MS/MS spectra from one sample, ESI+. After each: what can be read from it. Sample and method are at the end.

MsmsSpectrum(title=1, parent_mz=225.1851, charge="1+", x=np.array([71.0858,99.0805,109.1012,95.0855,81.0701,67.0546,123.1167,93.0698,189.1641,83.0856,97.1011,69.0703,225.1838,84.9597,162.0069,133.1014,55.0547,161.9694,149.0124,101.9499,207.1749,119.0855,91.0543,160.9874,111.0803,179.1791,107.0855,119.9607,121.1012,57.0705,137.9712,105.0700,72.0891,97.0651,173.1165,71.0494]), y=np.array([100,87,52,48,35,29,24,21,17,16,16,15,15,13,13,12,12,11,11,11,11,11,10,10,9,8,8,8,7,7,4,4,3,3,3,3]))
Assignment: Composition C14H25O2+; not identified further. (p = 0.99). Observed at 399 s.

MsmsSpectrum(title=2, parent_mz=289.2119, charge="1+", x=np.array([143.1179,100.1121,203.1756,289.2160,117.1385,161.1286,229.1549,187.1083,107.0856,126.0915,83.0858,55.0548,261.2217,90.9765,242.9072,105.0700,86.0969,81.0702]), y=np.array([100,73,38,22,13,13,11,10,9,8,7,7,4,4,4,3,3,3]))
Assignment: Likely formula C14H28N2O4 ([M+H]+, ion C14H29N2O4+). (p = 0.98). Observed at 366 s.
Chance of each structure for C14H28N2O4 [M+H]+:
CC(C)OC(=O)NCCCCCCNC(=O)OC(C)C (0.19)
none of these (0.81)

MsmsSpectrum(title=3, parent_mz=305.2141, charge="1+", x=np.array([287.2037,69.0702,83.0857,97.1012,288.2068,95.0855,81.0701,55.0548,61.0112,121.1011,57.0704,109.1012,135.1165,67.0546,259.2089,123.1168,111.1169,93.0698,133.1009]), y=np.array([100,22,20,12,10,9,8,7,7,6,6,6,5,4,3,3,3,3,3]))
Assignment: Likely formula C16H32O3S ([M+H]+, ion C16H33O3S+). (p = 0.96). Observed at 388 s.

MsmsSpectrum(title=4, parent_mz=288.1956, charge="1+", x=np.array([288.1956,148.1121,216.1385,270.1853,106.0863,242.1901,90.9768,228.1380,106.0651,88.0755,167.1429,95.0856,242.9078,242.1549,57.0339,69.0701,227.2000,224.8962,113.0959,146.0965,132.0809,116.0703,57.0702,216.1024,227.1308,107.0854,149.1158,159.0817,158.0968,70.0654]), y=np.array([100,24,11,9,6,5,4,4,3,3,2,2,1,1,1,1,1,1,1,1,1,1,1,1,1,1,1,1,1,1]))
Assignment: Composition C18H26NO2+; not identified further. (p = 0.99). Observed at 394 s.

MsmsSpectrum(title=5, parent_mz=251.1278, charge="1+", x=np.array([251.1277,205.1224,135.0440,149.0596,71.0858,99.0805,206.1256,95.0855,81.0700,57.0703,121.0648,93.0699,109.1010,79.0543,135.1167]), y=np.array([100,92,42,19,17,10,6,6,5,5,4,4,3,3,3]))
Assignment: Likely formula C14H18O4 ([M+H]+, ion C14H19O4+). (p = 0.88). Observed at 363 s.

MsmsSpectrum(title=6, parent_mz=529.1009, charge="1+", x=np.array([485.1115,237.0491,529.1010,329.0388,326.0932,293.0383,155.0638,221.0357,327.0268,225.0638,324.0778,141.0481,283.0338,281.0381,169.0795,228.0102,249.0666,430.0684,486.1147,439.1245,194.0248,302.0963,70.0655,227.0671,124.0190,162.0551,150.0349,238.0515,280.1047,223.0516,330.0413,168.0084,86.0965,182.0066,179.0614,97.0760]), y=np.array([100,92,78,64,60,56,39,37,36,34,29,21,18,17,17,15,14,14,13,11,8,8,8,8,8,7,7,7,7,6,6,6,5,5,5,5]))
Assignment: Likely formula C22H26N4O4S3 ([M+Na]+, ion C22H26N4NaO4S3+). (p = 0.92). Observed at 339 s.

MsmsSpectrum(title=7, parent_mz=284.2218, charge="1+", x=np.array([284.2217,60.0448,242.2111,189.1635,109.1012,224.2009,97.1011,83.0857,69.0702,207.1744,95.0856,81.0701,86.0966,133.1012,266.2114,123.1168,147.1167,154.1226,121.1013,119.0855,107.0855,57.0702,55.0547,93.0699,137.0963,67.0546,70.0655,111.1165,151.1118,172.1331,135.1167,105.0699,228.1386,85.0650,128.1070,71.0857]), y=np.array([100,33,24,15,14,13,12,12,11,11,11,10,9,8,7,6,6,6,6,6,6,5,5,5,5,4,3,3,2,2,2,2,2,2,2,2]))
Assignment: Composition C16H30NO3+; not identified further. (p = 0.99). Observed at 399 s.

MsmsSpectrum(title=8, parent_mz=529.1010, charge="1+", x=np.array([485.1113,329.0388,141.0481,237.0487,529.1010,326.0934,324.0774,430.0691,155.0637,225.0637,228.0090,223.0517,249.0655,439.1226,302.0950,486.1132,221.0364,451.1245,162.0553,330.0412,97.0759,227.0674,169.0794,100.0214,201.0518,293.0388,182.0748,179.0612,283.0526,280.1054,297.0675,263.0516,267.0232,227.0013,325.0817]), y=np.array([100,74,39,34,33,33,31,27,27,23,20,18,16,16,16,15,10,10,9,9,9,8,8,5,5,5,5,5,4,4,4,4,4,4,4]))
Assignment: Likely formula C22H26N4O4S3 ([M+Na]+, ion C22H26N4NaO4S3+). (p = 0.91). Observed at 370 s.

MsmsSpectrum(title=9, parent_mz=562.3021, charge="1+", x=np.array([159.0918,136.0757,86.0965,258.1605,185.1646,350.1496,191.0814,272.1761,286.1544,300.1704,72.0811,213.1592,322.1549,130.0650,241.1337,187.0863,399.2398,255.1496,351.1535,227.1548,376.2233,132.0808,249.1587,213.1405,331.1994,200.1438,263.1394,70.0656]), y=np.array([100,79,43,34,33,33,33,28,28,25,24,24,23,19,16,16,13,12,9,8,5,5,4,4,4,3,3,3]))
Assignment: Likely formula C31H39N5O5 ([M+H]+, ion C31H40N5O5+). Class: Carboxylic acids and derivatives. (p = 0.99). Observed at 379 s.

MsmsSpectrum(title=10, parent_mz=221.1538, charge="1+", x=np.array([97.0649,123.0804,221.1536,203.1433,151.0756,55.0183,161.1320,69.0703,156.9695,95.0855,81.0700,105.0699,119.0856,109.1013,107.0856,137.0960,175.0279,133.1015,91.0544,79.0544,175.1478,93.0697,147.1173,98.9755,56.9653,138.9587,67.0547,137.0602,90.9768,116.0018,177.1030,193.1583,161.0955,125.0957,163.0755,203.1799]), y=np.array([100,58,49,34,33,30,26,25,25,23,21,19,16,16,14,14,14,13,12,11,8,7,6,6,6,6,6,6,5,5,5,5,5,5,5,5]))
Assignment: Composition C14H21O2+; not identified further. (p = 1.00). Observed at 371 s.

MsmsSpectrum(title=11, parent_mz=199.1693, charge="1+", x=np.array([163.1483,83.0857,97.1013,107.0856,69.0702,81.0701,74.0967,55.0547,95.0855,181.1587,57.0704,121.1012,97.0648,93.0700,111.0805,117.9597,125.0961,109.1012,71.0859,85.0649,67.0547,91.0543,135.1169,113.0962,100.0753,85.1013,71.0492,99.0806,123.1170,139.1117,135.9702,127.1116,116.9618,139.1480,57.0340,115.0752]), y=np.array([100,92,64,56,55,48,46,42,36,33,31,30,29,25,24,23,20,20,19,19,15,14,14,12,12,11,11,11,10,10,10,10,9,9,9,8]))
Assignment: Composition C12H23O2+; not identified further. (p = 1.00). Observed at 340 s.
Chance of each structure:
5-Dodecanolide, CCCCCCCC1CCCC(=O)O1 as [M+H]+ (0.30)
3-hydroxylauric acid, CCCCCCCCCC(O)CC(=O)O as [M+H-H2O]+ (0.03)
none of these (0.67)

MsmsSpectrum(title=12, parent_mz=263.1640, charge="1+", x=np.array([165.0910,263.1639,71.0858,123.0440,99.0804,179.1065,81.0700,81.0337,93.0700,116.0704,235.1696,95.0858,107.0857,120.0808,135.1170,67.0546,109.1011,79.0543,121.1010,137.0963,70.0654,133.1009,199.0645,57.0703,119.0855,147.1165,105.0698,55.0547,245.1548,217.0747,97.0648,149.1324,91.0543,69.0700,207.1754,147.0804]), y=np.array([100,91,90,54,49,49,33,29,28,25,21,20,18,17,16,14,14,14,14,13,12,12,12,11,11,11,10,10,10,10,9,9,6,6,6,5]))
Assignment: Precursor ion composition C16H23O3+; no structure assigned. Observed at 393 s.

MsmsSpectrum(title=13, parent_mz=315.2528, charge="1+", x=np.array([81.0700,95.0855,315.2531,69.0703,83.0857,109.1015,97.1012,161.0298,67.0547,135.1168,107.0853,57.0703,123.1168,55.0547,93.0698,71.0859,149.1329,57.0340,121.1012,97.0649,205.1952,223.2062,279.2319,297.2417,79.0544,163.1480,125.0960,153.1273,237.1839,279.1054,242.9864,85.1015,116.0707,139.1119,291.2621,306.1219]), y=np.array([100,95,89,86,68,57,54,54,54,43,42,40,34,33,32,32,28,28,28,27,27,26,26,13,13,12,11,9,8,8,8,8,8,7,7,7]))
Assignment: Likely formula C18H34O4 ([M+H]+, ion C18H35O4+). Class: Glycerolipids. (p = 0.92). Observed at 383 s.

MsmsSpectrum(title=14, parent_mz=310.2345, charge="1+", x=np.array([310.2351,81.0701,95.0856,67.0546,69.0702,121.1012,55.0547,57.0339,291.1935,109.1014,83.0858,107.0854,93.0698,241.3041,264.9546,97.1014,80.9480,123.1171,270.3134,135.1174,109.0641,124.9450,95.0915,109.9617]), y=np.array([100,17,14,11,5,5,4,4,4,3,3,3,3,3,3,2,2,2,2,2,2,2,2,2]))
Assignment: [M+Na]+ of C16H33NO3: Lauryl diethanolamide, CCCCCCCCCCCC(=O)N(CCO)CCO, or an isomer much like it. Class: Fatty Acyls. This ion alone may not settle the call. (p = 0.91). Observed at 390 s.

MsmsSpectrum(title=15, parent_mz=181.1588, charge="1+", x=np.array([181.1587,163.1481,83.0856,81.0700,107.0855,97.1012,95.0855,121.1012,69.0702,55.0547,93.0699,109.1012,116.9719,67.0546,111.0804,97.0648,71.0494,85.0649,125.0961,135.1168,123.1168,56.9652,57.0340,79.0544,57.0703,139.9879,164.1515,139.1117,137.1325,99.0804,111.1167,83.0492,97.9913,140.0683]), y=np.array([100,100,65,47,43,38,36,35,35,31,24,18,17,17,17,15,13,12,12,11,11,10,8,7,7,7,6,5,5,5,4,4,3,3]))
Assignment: Composition C12H21O+; not identified further. (p = 1.00). Observed at 340 s.

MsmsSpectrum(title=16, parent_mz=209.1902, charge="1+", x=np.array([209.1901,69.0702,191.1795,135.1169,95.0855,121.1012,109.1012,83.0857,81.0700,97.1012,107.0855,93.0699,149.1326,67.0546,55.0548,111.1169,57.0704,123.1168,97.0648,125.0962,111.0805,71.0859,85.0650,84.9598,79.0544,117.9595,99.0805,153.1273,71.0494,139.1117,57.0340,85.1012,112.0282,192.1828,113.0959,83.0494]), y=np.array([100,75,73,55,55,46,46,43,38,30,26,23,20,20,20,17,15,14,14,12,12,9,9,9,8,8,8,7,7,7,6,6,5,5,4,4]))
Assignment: Composition C14H25O+; not identified further. (p = 1.00). Observed at 381 s.

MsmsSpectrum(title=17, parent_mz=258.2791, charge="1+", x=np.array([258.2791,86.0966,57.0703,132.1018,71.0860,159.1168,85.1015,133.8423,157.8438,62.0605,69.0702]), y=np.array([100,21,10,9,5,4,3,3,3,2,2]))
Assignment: Composition C16H36NO+; not identified further. (p = 1.00). Observed at 379 s.

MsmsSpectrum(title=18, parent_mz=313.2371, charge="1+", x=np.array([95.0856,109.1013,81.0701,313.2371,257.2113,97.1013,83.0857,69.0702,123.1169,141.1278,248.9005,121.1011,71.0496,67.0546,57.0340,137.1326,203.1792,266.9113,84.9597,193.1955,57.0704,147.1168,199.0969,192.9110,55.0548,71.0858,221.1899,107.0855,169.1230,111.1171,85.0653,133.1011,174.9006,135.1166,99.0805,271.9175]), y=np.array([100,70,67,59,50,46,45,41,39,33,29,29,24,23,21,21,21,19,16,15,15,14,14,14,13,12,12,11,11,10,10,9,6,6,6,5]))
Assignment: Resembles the [M+H-H2O]+ spectrum of MG 16:1 (m/z 311.2581); the precursor differs by +O -CH2. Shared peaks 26, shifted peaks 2. Ion formula C18H33O4+. The formula is firmer than the structure. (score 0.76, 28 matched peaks). Observed at 389 s.

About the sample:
Source given for the study: food fermentation metagenome
Mass spectrometer: Q Exactive
Preparation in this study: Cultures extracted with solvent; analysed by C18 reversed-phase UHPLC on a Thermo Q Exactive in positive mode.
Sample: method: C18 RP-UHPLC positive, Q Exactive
Project: cheese cultures - Jan 2018
